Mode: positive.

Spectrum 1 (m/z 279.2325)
- Very strong [over 60%]: 81.0706 [C6H9+], 67.0550 [C5H7+], 95.0862 [C7H11+]
- Strong [25 to 60%]: 109.1017 [C8H13+]
- Medium [5 to 25%]: 123.1173, 69.0707 [C5H9+], 93.0705 [C7H9+], 107.0861 [C8H11+], 121.1015, 135.1173, 137.1328 [C10H17+], 83.0862 [C6H11+], 79.0550 [C6H7+], 55.0550 [C4H7+], 63.9614, 149.0235
- Weak [up to 5%]: 149.1328, 173.1327, 119.0859 [C9H11+], 131.0859 [C10H11+], 133.1016, 145.1013
Assignment: FA 18:3, C18H30O2, [M+H]+ (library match). Elutes at 426 s.

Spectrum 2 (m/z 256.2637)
- Very strong [over 60%]: 256.2635 [C16H34NO+ (precursor)]
- Medium [5 to 25%]: 88.0762 [C4H10NO+], 102.0918 [C5H12NO+], 57.0706 [C4H9+]
- Weak [up to 5%]: 74.0607 [C3H8NO+], 71.0862 [C5H11+], 116.1073 [C6H14NO+], 69.0705 [C5H9+], 85.1017 [C6H13+], 83.0862 [C6H11+], 130.1229 [C7H16NO+], 97.1018 [C7H13+], 100.0761 [C5H10NO+], 95.0861 [C7H11+], 144.1382 [C8H18NO+], 81.0706 [C6H9+], 86.0606 [C4H8NO+], 55.0549 [C4H7+], 158.1539 [C9H20NO+ loss of C7H14], 172.1702 [C10H22NO+ loss of C6H12], 109.1015 [C8H13+], 67.0549
Assignment: Putatively Palmitamide (C16H33NO, [M+H]+): C(CCCCCCCCCC)CCCCC(N)=O Branching and double-bond position are not determined by this spectrum. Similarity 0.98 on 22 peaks. Elutes at 427 s.

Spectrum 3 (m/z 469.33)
- Very strong [over 60%]: 95.0861 [C7H11+], 109.1017 [C8H13+], 121.1016, 469.3330 [C30H45O4+ (precursor)]
- Strong [25 to 60%]: 69.0707 [C5H9+], 107.0861 [C8H11+], 135.1171, 81.0706 [C6H9+], 133.1014, 119.0860 [C9H11+], 423.3266 [C29H43O2+ loss of CH2O2], 147.1172, 123.1173, 145.1017, 63.9107, 173.1327 [C13H17+], 149.1328, 159.1169, 269.2267, 83.0863, 161.1328, 271.1699
Assignment: [M+H]+ of C30H44O4; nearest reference C1(=O)CCC2(C)C(CCC3(C)C2C(=O)CC2=C4CC(C)(C(=O)O)CCC4(C)CCC23C)C1(C)C, or a close isomer. Elutes at 430 s.

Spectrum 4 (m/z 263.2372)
- Very strong [over 60%]: 81.0705 [C6H9+], 95.0861 [C7H11+], 109.1016 [C8H13+]
- Strong [25 to 60%]: 67.0550 [C5H7+], 245.2267 [C18H29+ loss of H2O], 263.2371 [C18H31O+ (precursor)], 133.1014, 121.1015, 93.0704 [C7H9+], 147.1170, 123.1172, 107.0860 [C8H11+], 161.1328
- Medium [5 to 25%]: 135.1171, 69.0705 [C5H9+], 57.0707 [C4H9+], 119.0859 [C9H11+], 83.0862 [C6H11+], 105.0704 [C8H9+], 149.1325, 175.1483 [C13H19+ loss of C5H12O], 163.1481 [C12H19+]
Assignment: Putatively 2,4,6-Tri-tert-butylphenol (C18H30O, [M+H]+): CC(C)(C)c1cc(C(C)(C)C)c(O)c(C(C)(C)C)c1. Elutes at 441 s.

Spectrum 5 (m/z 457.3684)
- Very strong [over 60%]: 411.3622 [C29H47O+ loss of CH2O2], 95.0860 [C7H11+]
- Strong [25 to 60%]: 137.1325, 175.1481 [C13H19+], 109.1014 [C8H13+], 243.2110, 439.3579 [C30H47O2+ loss of H2O], 81.0704 [C6H9+], 121.1013, 107.0858 [C8H11+], 123.1169, 119.0857 [C9H11+], 133.1014, 69.0705 [C5H9+]
- Medium [5 to 25%]: 135.1170, 301.2150, 147.1170, 161.1326, 203.1798 [C15H23+], 149.1328, 201.1635 [C15H21+], 412.3648
Assignment: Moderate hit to Ursolic acid, CC1CCC2(C(=O)O)CCC3(C)C(=CCC4C5(C)CCC(O)C(C)(C)C5CCC43C)C2C1C; C30H48O3 as [M+H]+. The formula is firmer than the structure. Could also be Oleanolic acid (CC1(C)CCC2(C(=O)O)CCC3(C)C(=CCC4C5(C)CCC(O)C(C)(C)C5CCC43C)C2C1). Elutes at 494 s.

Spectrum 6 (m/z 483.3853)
- Very strong [over 60%]: 95.0861 [C7H11+], 135.1171, 287.2372, 109.1016 [C8H13+], 189.1642 [C14H21+]
- Strong [25 to 60%]: 191.1798, 233.1904, 149.0964, 121.1015, 81.0705 [C6H9+], 215.1801 [C16H23+], 177.1641 [C13H21+], 107.0860 [C8H11+], 123.1171, 149.1325, 161.1329, 175.1483 [C13H19+], 119.0858 [C9H11+], 69.0706 [C5H9+], 137.1328 [C10H17+], 133.1017
- Medium [5 to 25%]: 277.1796
Assignment: [M+H]+ of C32H50O3; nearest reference C12(C)CCC3C(C)(C)C(=O)CCC3(C)C1CCC1C3C(C(=C)C)CCC3(COC(C)=O)CCC12C, or a close isomer. The isomer 3beta-Acetoxyfern-9(11)-ene-12-one (CC(=O)OC1CCC2(C)C3=CC(=O)C4(C)C5CCC(C(C)C)C5(C)CCC4(C)C3CCC2C1(C)C) fits about as well. Elutes at 524 s.

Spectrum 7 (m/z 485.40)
- Very strong [over 60%]: 109.1014 [C8H13+], 95.0859 [C7H11+], 121.1013, 81.0703 [C6H9+], 107.0858 [C8H11+]
- Strong [25 to 60%]: 149.1323, 123.1169, 135.1167, 69.0704 [C5H9+], 93.0701 [C7H9+], 147.1167, 119.0856 [C9H11+], 161.1321, 133.1012
- Medium [5 to 25%]: 105.0701 [C8H9+], 83.0859 [C6H11+], 163.1477 [C12H19+], 175.1477 [C13H19+], 67.0547 [C5H7+], 189.1638 [C14H21+], 159.1165, 55.0549 [C4H7+]
Assignment: Putatively 4,5,9,9,13,20,20-heptamethyl-24-oxahexacyclo[17.3.2.0<1,18>.0<4,17>.0<5,14>.0< 8,13>]tetracos-10-yl acetate (C32H52O3, [M+H]+): C1CC2C3C4OCC3(CCC4(C)C)CCC2(C)C2(C)CCC3C(C)(C)C(OC(C)=O)CCC3(C)C12 Stereochemistry is not determined. Elutes at 536 s.

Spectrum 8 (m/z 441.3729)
- Very strong [over 60%]: 109.1014 [C8H13+], 95.0859 [C7H11+]
- Strong [25 to 60%]: 121.1014, 97.1015, 135.1167, 107.0859 [C8H11+], 81.0704 [C6H9+], 123.1170, 149.1321, 69.0705 [C5H9+], 55.0549 [C4H7+], 133.1012
- Medium [5 to 25%]: 83.0861 [C6H11+], 57.0706 [C4H9+], 137.1327, 175.1477 [C13H19+], 161.1323, 119.0858 [C9H11+], 93.0703 [C7H9+], 205.1952, 147.1167, 189.1641 [C14H21+]
Assignment: Level 3: C30H52O4 | [M+H-2H2O]+ | Protopanaxatriol or isomer | CC(C)=CCCC(C)(O)C1CCC2(C)C1C(O)CC1C3(C)CCC(O)C(C)(C)C3C(O)CC12C. Elutes at 552 s.

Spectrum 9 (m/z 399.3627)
- Very strong [over 60%]: 109.0651 [C7H9O+], 97.0651 [C6H9O+]
- Medium [5 to 25%]: 95.0858 [C7H11+], 81.0704 [C6H9+], 71.0860 [C5H11+ (piece *C(C)C(C)C)], 109.1014, 123.0809 [C8H11O+], 57.0706, 83.0496 [C5H7O+], 121.1015, 161.1327, 133.1010, 69.0705, 159.1167, 135.1169, 147.1171, 83.0860, 107.0859 [C8H11+], 97.1017 [C7H13+ (piece *C=CC(C)C(C)C)], 123.1171, 119.0857, 145.1015
Assignment: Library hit: Brassicasterol; C28H46O; [M+H]+; C1CC(O)CC2=CCC3C(CCC4(C)C(C(C)C=CC(C)C(C)C)CCC34)C12C. Elutes at 582 s.

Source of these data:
Organism or sample type: Euphorbiaceae
Mass spectrometer: Q-Exactive Plus
Study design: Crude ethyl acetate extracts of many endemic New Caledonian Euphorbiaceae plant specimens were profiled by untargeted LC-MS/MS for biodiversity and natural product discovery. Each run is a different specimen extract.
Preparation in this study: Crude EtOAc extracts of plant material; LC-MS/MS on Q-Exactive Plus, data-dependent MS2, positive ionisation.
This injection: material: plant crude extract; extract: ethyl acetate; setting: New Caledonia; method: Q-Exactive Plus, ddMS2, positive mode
Project: New Caledonian Euphorbiaceae part2
